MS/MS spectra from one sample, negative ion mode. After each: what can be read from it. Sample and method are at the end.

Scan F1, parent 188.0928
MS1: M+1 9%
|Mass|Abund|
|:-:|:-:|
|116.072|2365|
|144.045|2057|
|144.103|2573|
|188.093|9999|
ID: Likely formula C8H15NO4 ([M-H]-, ion C8H14NO4-). Likely class: Carboxylic acids and derivatives. Confidence 0.93. It comes off at 1.8 min. CE 40.
Peak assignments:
  m/z 116.072 C5H10NO2- (loss of C3H4O2)
  m/z 144.103 C7H14NO2- (loss of CO2)
  m/z 188.093 C8H14NO4- (precursor)
Chance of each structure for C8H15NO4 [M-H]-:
  2-[2-carboxyethyl(methyl)amino]butanoic acid, CCC(C(=O)O)N(C)CCC(=O)O 0.25
  2-(ethylamino)hexanedioic acid, CCNC(CCCC(=O)O)C(=O)O 0.11
  N-Lactoyl-valine (N-Lac-Val), CC(O)C(=O)NC(C(=O)O)C(C)C 0.08
  Carboxyethylvaline, CC(C)C(NCCC(=O)O)C(=O)O 0.08
  not listed 0.48

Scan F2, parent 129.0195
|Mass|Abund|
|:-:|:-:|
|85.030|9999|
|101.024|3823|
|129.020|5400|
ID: Likely formula C5H6O4 ([M-H]-, ion C5H5O4-). Confidence 0.97. It comes off at 2.3 min. CE 50.
Peak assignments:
  m/z 85.030 C4H5O2- (loss of CO2)
  m/z 101.024 C4H5O3- (loss of CO)
  m/z 129.020 C5H5O4- (precursor)
Chance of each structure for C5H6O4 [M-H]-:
  2,5-dioxopentanoic acid, O=CCCC(=O)C(=O)O 0.10
  Acetylpyruvic acid, CC(=O)CC(=O)C(=O)O 0.04
  not listed 0.86

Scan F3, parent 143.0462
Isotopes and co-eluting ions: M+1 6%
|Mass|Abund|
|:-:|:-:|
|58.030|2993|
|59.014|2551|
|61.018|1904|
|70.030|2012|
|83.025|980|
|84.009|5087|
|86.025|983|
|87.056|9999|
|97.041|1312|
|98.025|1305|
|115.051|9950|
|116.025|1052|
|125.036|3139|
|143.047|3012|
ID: Composition C5H7N2O3-; not identified further. Likely class: Carboxylic acids and derivatives. Confidence 1.00. It comes off at 2.2 min. CE 40.
Peak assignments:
  m/z 58.030 C2H4NO- (loss of C3H3NO2)
  m/z 59.014 C2H3O2- (loss of C3H4N2O)
  m/z 70.030 C3H4NO- (loss of C2H3NO2)
  m/z 83.025 C3H3N2O- (loss of C2H4O2)
  m/z 84.009 C3H2NO2- (loss of C2H5NO)
  m/z 86.025 C3H4NO2- (loss of C2H3NO)
  m/z 87.056 C3H7N2O- (loss of C2O2)
  m/z 97.041 C4H5N2O- (loss of CH2O2)
  m/z 98.025 C4H4NO2- (loss of CH3NO)
  m/z 115.051 C4H7N2O2- (loss of CO)
  m/z 125.036 C5H5N2O2- (loss of H2O)
  m/z 143.047 C5H7N2O3- (precursor)

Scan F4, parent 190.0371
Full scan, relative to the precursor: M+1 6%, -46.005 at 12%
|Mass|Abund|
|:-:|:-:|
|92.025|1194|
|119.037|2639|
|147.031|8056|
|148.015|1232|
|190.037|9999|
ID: Composition C7H4N5O2-; not identified further. Likely class: Pteridines and derivatives. Confidence 1.00. It comes off at 1.5 min. CE 40.
Peak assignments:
  m/z 92.025 C4H2N3- (loss of C3H2N2O2)
  m/z 119.037 C5H3N4- (loss of C2HNO2)
  m/z 190.037 C7H4N5O2- (precursor)

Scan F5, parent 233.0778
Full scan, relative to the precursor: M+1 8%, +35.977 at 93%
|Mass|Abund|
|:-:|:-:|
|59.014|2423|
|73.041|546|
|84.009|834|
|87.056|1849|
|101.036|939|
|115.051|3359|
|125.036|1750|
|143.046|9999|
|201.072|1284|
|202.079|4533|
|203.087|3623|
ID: Composition C8H13N2O6-; not identified further. Likely class: Carboxylic acids and derivatives. Confidence 1.00. It comes off at 2.2 min. CE 40.
Peak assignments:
  m/z 59.014 C2H3O2- (loss of C6H10N2O4)
  m/z 73.041 C2H5N2O- (loss of C6H8O5)
  m/z 84.009 C3H2NO2- (loss of C5H11NO4)
  m/z 87.056 C3H7N2O- (loss of C5H6O5)
  m/z 101.036 C3H5N2O2- (loss of C5H8O4)
  m/z 115.051 C4H7N2O2- (loss of C4H6O4)
  m/z 125.036 C5H5N2O2- (loss of C3H8O4)
  m/z 143.046 C5H7N2O3- (loss of C3H6O3)

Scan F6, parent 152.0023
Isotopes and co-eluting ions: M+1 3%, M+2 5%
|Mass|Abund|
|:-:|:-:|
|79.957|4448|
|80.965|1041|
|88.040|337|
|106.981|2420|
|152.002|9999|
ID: Likely formula C3H7NO4S ([M-H]-, ion C3H6NO4S-). Likely class: Organic sulfonic acids and derivatives. Confidence 1.00. It comes off at 2.7 min. CE 40.
Peak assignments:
  m/z 80.965 HO3S- (loss of C3H5NO)
  m/z 88.040 C3H6NO2- (loss of O2S)
  m/z 106.981 C2H3O3S- (loss of CH3NO)
  m/z 152.002 C3H6NO4S- (precursor)
Chance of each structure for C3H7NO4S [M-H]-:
  2-formamidoethanesulfonic acid, O=CNCCS(=O)(=O)O (in silico) 0.19
  not listed 0.81

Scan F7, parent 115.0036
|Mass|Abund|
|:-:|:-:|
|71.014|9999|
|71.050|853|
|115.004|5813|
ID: Composition C4H3O4-; not identified further. Confidence 1.00. It comes off at 1.5 min. CE 10.
Peak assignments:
  m/z 71.014 C3H3O2- (loss of CO2)
  m/z 115.004 C4H3O4- (precursor)

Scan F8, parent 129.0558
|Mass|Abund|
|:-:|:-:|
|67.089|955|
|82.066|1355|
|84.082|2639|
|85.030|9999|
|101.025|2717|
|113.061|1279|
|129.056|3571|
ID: Likely formula C6H10O3 ([M-H]-, ion C6H9O3-). Confidence 0.98. It comes off at 2.3 min. CE 30.
Peak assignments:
  m/z 85.030 C4H5O2- (loss of C2H4O)
  m/z 101.025 C4H5O3- (loss of C2H4)
  m/z 129.056 C6H9O3- (precursor)
Chance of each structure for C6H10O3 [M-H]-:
  4-methyl-2-oxopentanoic acid, CC(C)CC(=O)C(=O)O 0.38
  2-Oxohexanoic acid, CCCCC(=O)C(=O)O 0.07
  not listed 0.55

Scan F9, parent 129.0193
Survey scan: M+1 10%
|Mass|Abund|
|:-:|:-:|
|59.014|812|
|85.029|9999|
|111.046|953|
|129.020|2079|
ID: Likely formula C5H6O4 ([M-H]-, ion C5H5O4-). Confidence 0.99. It comes off at 1.8 min. CE 50.
Peak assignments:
  m/z 59.014 C2H3O2- (loss of C3H2O2)
  m/z 85.029 C4H5O2- (loss of CO2)
  m/z 129.020 C5H5O4- (precursor)
Chance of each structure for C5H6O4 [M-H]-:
  Itaconic acid, C=C(CC(=O)O)C(=O)O 0.41
  3-hydroxy-4-oxopent-2-enoic acid, CC(=O)C(O)=CC(=O)O 0.04
  not listed 0.55

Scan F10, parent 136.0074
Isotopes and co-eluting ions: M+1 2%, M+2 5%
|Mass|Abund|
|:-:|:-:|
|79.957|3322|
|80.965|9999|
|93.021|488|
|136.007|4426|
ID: Composition C3H6NO3S-; not identified further. Confidence 1.00. It comes off at 1.9 min. CE 40.
Peak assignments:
  m/z 80.965 HO3S- (loss of C3H5N)
  m/z 136.007 C3H6NO3S- (precursor)

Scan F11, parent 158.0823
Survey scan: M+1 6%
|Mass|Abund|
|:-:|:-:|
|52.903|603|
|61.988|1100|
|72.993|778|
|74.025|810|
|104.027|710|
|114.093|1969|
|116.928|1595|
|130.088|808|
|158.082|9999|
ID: Composition C7H12NO3-; not identified further. Confidence 0.97. It comes off at 1.7 min. CE 40.
Peak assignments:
  m/z 72.993 C2HO3- (loss of C5H11N)
  m/z 74.025 C2H4NO2- (loss of C5H8O)
  m/z 104.027 C7H4O-•
  m/z 114.093 C6H12NO- (loss of CO2)
  m/z 130.088 C6H12NO2- (loss of CO)
  m/z 158.082 C7H12NO3- (precursor)

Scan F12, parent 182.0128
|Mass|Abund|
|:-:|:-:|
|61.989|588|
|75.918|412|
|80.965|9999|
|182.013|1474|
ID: Likely formula C4H9NO5S ([M-H]-, ion C4H8NO5S-). Confidence 0.97. It comes off at 2.1 min. CE 40.
Peak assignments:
  m/z 80.965 HO3S- (loss of C4H7NO2)
  m/z 182.013 C4H8NO5S- (precursor)
Chance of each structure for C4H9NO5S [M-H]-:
  Homocysteic acid, NC(CCS(=O)(=O)O)C(=O)O 0.16
  not listed 0.84

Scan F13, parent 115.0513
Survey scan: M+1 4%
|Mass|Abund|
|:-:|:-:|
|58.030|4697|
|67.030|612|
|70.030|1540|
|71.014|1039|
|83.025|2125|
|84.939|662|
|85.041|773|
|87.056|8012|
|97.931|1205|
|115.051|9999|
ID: Composition C4H7N2O2-; not identified further. Likely class: Carboxylic acids and derivatives. Confidence 1.00. It comes off at 2.6 min. CE 40.
Peak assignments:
  m/z 58.030 C2H4NO- (loss of C2H3NO)
  m/z 67.030 C3H3N2- (loss of CH4O2)
  m/z 70.030 C3H4NO- (loss of CH3NO)
  m/z 71.014 C3H3O2- (loss of CH4N2)
  m/z 83.025 C3H3N2O- (loss of CH4O)
  m/z 85.041 C3H5N2O- (loss of CH2O)
  m/z 87.056 C3H7N2O- (loss of CO)
  m/z 115.051 C4H7N2O2- (precursor)

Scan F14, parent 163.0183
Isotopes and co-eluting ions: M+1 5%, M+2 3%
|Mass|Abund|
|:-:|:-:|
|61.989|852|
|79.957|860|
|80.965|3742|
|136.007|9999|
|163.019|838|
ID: Composition C4H7N2O3S-; not identified further. Confidence 0.99. It comes off at 1.9 min. CE 40.
Peak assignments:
  m/z 80.965 HO3S- (loss of C4H6N2)
  m/z 136.007 C3H6NO3S- (loss of HCN)
  m/z 163.019 C4H7N2O3S- (precursor)

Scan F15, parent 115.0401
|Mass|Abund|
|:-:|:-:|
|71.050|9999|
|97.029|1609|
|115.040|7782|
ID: Likely formula C5H8O3 ([M-H]-, ion C5H7O3-). Confidence 0.99. It comes off at 2.2 min. CE 40.
Peak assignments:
  m/z 71.050 C4H7O- (loss of CO2)
  m/z 97.029 C5H5O2- (loss of H2O)
  m/z 115.040 C5H7O3- (precursor)
Chance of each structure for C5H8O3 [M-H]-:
  Levulinic acid, CC(=O)CCC(=O)O 0.41
  5-oxopentanoate, O=CCCCC(=O)O 0.18
  2-(2-methyloxiran-2-yl)acetic acid, CC1(CC(=O)O)CO1 (in silico) 0.03
  not listed 0.38

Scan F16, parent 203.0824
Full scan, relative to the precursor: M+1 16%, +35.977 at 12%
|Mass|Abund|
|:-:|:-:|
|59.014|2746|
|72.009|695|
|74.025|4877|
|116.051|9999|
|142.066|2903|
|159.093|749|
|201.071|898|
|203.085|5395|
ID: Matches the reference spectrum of Tryptophan. Formula C11H12N2O2, ion [M-H]-, structure NC(Cc1c[nH]c2ccccc12)C(=O)O. Compound class: Organoheterocyclic compounds > Indoles and derivatives. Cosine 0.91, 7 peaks. It comes off at 2.6 min. CE 60.
Peak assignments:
  m/z 72.009 C2H2NO2- (loss of C9H9N)
  m/z 74.025 C2H4NO2- glycinate
  m/z 116.051 C8H6N- from *c1c[nH]c2ccccc12
  m/z 142.066 C10H8N- (loss of CH3NO2)
  m/z 159.093 C10H11N2- (loss of CO2)

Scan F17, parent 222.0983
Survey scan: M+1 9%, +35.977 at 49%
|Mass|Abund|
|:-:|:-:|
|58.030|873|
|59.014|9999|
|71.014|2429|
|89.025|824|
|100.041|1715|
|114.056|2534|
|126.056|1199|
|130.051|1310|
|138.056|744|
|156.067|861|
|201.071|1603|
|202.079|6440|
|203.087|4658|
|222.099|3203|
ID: Likely formula C8H17NO6 ([M-H]-, ion C8H16NO6-). Likely class: Organooxygen compounds. Confidence 0.95. It comes off at 2.7 min. CE 40.
Peak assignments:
  m/z 58.030 C2H4NO- (loss of C6H12O5)
  m/z 59.014 C2H3O2- (loss of C6H13NO4)
  m/z 71.014 C3H3O2- (loss of C5H13NO4)
  m/z 89.025 C3H5O3- (loss of C5H11NO3)
  m/z 100.041 C4H6NO2- (loss of C4H10O4)
  m/z 114.056 C5H8NO2- (loss of C3H8O4)
  m/z 126.056 C6H8NO2- (loss of C2H8O4)
  m/z 130.051 C5H8NO3- (loss of C3H8O3)
  m/z 138.056 C7H8NO2- (loss of CH8O4)
  m/z 156.067 C7H10NO3- (loss of CH6O3)
  m/z 222.099 C8H16NO6- (precursor)
Chance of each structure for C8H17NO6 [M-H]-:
  N-(1,3,4,5,6-pentahydroxyhexan-2-yl)acetamide, CC(=O)NC(CO)C(O)C(O)C(O)CO 0.41
  N-[(2S,3R,4R,5R)-2,3,4,5,6-pentahydroxyhexyl]acetamide, CC(=O)NCC(O)C(O)C(O)C(O)CO 0.03
  CC(=O)NC(CO)C(O)C(CO)OCO 0.03
  not listed 0.53

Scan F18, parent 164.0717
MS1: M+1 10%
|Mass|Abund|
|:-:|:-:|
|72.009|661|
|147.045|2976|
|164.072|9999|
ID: Phenylalanine, NC(Cc1ccccc1)C(=O)O; C9H11NO2, [M-H]-. No standard was run. Likely class: Carboxylic acids and derivatives. Confidence 0.97. It comes off at 2.3 min. CE 10.
Peak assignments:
  m/z 72.009 C2H2NO2- (loss of C7H8)
  m/z 147.045 C9H7O2- (loss of NH3)
  m/z 164.072 C9H10NO2- (precursor)
Chance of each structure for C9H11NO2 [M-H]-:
  Phenylalanine, NC(Cc1ccccc1)C(=O)O 0.97
  not listed 0.03

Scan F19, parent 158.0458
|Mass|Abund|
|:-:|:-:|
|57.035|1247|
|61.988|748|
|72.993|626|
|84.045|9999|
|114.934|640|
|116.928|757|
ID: Likely formula C6H9NO4 ([M-H]-, ion C6H8NO4-). Confidence 0.97. It comes off at 2.1 min. CE 40.
Peak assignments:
  m/z 57.035 C3H5O- (loss of C3H3NO3)
  m/z 72.993 C2HO3- (loss of C4H7NO)
  m/z 84.045 C4H6NO- (loss of C2H2O3)
Chance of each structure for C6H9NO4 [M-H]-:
  3-acetyl-1,3-oxazolidine-4-carboxylic acid, CC(=O)N1COCC1C(=O)O 0.13
  2-acetyl-1,2-oxazolidine-3-carboxylic acid, CC(=O)N1OCCC1C(=O)O 0.06
  O=C(O)C12COCN1COC2 (in silico) 0.03
  not listed 0.78

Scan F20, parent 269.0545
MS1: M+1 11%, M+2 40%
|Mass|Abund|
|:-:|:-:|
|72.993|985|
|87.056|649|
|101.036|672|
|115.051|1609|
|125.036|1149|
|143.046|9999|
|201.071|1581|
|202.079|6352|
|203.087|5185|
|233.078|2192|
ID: Likely formula C8H14N2O6 ([M+Cl]-, ion C8H14ClN2O6-). Likely class: Carboxylic acids and derivatives. Another ion of the same compound would help confirm this. Confidence 0.92. It comes off at 2.2 min. CE 40.
Peak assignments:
  m/z 72.993 C2HO3- (loss of C6H13ClN2O3)
  m/z 87.056 C3H7N2O- (loss of C5H7ClO5)
  m/z 101.036 C3H5N2O2- (loss of C5H9ClO4)
  m/z 115.051 C4H7N2O2- (loss of C4H7ClO4)
  m/z 125.036 C5H5N2O2- (loss of C3H9ClO4)
  m/z 143.046 C5H7N2O3- (loss of C3H7ClO3)
  m/z 233.078 C8H13N2O6- (loss of HCl)

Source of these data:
Mass spectrometer: Thermo Orbitrap Exploris 120
Preparation in this study: Cells extracted with cold 80% methanol, sonicated, dried and reconstituted. HILIC (Z-HILIC) LC with Orbitrap Exploris 120, negative ESI, full scan m/z 70-1050 at 120000 resolution, data-dependent MS2.
Sample metadata: run type: pooled QC; material: Tumor cells; chromatography: HILIC; Atlantis Premier BEH Z-HILIC Column (2.1 × 100 mm, 1.7 μm)
Study: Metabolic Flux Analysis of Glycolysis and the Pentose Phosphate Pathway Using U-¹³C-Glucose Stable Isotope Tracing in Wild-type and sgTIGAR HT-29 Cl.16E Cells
